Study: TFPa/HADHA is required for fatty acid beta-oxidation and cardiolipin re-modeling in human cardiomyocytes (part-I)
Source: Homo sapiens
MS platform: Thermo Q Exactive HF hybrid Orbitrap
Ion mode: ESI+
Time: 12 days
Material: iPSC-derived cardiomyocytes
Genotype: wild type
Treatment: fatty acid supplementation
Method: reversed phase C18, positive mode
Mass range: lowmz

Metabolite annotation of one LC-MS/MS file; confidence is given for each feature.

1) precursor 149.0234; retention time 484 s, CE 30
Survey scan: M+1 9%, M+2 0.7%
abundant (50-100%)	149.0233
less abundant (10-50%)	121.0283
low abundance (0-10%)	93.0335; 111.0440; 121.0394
Composition C8H5O3+; not identified further.
Peak assignments: 93.0335 C6H5O+ (C2O2 lost); 121.0283 C7H5O2+ (CO lost); 149.0233 precursor

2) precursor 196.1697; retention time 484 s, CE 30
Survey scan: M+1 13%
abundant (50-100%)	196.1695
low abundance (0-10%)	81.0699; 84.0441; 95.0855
Composition C12H22NO+; not identified further.
Peak assignments: 81.0699 C6H9+ (C6H13NO lost); 84.0441 C4H6NO+ (C8H16 lost); 95.0855 C7H11+ (C5H11NO lost); 196.1695 precursor

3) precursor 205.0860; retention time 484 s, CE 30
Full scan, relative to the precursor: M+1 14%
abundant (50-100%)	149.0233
Composition C12H13O3+; not identified further. Possibly formed in the source.
Peak assignments: 149.0233 C8H5O3+ (C4H8 lost)

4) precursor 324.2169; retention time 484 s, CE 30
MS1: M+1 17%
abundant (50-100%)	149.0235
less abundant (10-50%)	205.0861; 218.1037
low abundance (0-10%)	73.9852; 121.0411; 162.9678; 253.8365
Ion C18H30NO4+, likely [M+NH4]+ of C18H26O4; structure open. Class: Benzene and substituted derivatives.
Peak assignments: 149.0235 C8H5O3+ (C10H25NO lost)

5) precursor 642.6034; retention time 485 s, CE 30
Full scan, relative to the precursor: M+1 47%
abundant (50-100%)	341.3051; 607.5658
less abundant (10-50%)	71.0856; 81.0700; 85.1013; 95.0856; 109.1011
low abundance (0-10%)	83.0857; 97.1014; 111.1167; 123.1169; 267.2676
Head-group and chain ions give diacylglycerol: DG 18:0_18:0, C39H76O5, [M+NH4]+.
Peak assignments: 71.0856 C5H11+; 81.0700 C6H9+; 83.0857 C6H11+; 85.1013 C6H13+; 95.0856 C7H11+; 97.1014 C7H13+; 109.1011 C8H13+; 123.1169 C9H15+; 267.2676 C18H35O+; 341.3051 C21H41O3+; 607.5658 C39H75O4+ (H2O + NH3 lost)

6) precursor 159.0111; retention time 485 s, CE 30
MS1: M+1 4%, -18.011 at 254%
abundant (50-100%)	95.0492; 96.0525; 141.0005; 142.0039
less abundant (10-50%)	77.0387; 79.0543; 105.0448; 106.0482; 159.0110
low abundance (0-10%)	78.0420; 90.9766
Best structure, with high confidence: Benzenesulfonic acid, O=S(=O)(O)c1ccccc1 (C6H6O3S, [M+H]+).
Possible structures for C6H6O3S [M+H]+ (probability): 0.96 Benzenesulfonic acid, O=S(=O)(O)c1ccccc1; 0.04 something else
Peak assignments: 77.0387 C6H5+ phenyl; 79.0543 C6H7+ from *c1ccccc1; 95.0492 C6H7O+ (O2S lost); 141.0005 C6H5O2S+ (H2O lost); 159.0110 precursor

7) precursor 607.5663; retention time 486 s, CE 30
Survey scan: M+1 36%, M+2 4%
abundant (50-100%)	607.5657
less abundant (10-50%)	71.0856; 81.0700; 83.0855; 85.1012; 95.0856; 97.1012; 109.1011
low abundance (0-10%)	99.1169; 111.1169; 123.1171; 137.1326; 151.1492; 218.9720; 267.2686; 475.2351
Composition C39H75O4+; not identified further. Class: Glycerolipids.
Peak assignments: 71.0856 C5H11+; 81.0700 C6H9+; 83.0855 C6H11+; 85.1012 C6H13+; 95.0856 C7H11+; 97.1012 C7H13+; 99.1169 C7H15+; 109.1011 C8H13+; 111.1169 C8H15+; 123.1171 C9H15+; 137.1326 C10H17+; 267.2686 C18H35O+; 607.5657 precursor

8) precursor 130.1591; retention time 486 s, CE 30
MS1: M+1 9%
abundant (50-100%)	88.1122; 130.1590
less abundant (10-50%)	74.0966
Composition C8H20N+; not identified further.
Peak assignments: 74.0966 C4H12N+ (C4H8 lost); 88.1122 C5H14N+ (C3H6 lost); 130.1590 precursor

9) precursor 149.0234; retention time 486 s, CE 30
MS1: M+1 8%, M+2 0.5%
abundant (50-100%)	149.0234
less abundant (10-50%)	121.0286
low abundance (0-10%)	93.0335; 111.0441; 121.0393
Composition C8H5O3+; not identified further.
Peak assignments: 93.0335 C6H5O+ (C2O2 lost); 121.0286 C7H5O2+ (CO lost); 149.0234 precursor

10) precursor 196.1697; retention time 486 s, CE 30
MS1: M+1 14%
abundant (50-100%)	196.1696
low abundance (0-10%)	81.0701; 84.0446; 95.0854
Composition C12H22NO+; not identified further.
Peak assignments: 81.0701 C6H9+ (C6H13NO lost); 84.0446 C4H6NO+ (C8H16 lost); 95.0854 C7H11+ (C5H11NO lost); 196.1696 precursor

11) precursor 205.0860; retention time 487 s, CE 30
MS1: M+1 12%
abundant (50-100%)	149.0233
Composition C12H13O3+; not identified further. Possibly formed in the source.
Peak assignments: 149.0233 C8H5O3+ (C4H8 lost)

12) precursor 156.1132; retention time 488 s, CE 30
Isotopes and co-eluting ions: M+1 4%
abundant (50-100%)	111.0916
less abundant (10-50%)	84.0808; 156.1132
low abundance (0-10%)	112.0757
Ion C7H14N3O+, likely [M+H]+ of C7H13N3O; structure open.
Peak assignments: 84.0808 C5H10N+ (C2H4N2O lost); 111.0916 C6H11N2+ (CH3NO lost); 112.0757 C6H10NO+ (CH4N2 lost); 156.1132 precursor

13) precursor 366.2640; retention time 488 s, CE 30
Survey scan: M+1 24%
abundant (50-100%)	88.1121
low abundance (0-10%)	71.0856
Best ion formula, uncertain: C21H36NO4+.
Peak assignments: 71.0856 C5H11+; 88.1121 C5H14N+

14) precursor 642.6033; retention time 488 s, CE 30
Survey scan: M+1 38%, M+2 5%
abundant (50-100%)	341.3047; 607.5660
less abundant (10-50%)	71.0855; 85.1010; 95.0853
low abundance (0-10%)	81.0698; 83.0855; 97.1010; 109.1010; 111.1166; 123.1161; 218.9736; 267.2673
DG 18:0_18:0, C39H76O5, [M+NH4]+; diacylglycerol by its class-specific fragments.
Peak assignments: 71.0855 C5H11+; 81.0698 C6H9+; 83.0855 C6H11+; 85.1010 C6H13+; 95.0853 C7H11+; 97.1010 C7H13+; 109.1010 C8H13+; 341.3047 C21H41O3+; 607.5660 C39H75O4+ (H2O + NH3 lost)

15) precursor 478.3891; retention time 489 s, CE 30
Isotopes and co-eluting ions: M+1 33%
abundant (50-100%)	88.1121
Composition C29H52NO4+; not identified further. Class: Steroids and steroid derivatives.
Peak assignments: 88.1121 C5H14N+

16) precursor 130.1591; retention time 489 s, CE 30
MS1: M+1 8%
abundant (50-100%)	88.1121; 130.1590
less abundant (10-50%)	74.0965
Composition C8H20N+; not identified further. Class: Organonitrogen compounds.
Peak assignments: 74.0965 C4H12N+ (C4H8 lost); 88.1121 C5H14N+ (C3H6 lost); 130.1590 precursor

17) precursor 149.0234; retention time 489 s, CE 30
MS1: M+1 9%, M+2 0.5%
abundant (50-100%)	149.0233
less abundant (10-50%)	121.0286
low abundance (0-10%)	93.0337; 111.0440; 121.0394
Composition C8H5O3+; not identified further.
Peak assignments: 93.0337 C6H5O+ (C2O2 lost); 121.0286 C7H5O2+ (CO lost); 149.0233 precursor

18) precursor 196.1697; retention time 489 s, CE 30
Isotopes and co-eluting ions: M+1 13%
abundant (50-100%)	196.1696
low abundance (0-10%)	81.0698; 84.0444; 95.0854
Composition C12H22NO+; not identified further.
Peak assignments: 81.0698 C6H9+ (C6H13NO lost); 84.0444 C4H6NO+ (C8H16 lost); 95.0854 C7H11+ (C5H11NO lost); 196.1696 precursor

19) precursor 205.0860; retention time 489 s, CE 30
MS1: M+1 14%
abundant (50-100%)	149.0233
Composition C12H13O3+; not identified further.
Peak assignments: 149.0233 C8H5O3+ (C4H8 lost)

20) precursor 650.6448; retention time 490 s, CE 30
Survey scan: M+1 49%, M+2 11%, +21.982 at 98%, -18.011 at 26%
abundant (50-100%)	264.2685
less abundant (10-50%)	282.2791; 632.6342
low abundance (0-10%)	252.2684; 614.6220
ceramide; Cer 18:1;O2/24:0; C42H83NO3; [M+H]+. Double-bond positions are not determined.
Peak assignments: 252.2684 C17H34N+; 264.2685 C18H34N+; 282.2791 C18H36NO+; 632.6342 C42H82NO2+ (H2O lost)

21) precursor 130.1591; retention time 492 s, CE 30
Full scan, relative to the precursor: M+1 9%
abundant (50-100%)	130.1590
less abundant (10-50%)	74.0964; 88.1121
Composition C8H20N+; not identified further. Class: Organonitrogen compounds.
Peak assignments: 74.0964 C4H12N+ (C4H8 lost); 88.1121 C5H14N+ (C3H6 lost); 130.1590 precursor

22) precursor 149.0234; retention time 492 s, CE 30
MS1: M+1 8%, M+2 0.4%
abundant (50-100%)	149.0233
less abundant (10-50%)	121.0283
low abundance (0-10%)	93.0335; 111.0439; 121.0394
Composition C8H5O3+; not identified further.
Peak assignments: 93.0335 C6H5O+ (C2O2 lost); 121.0283 C7H5O2+ (CO lost); 149.0233 precursor
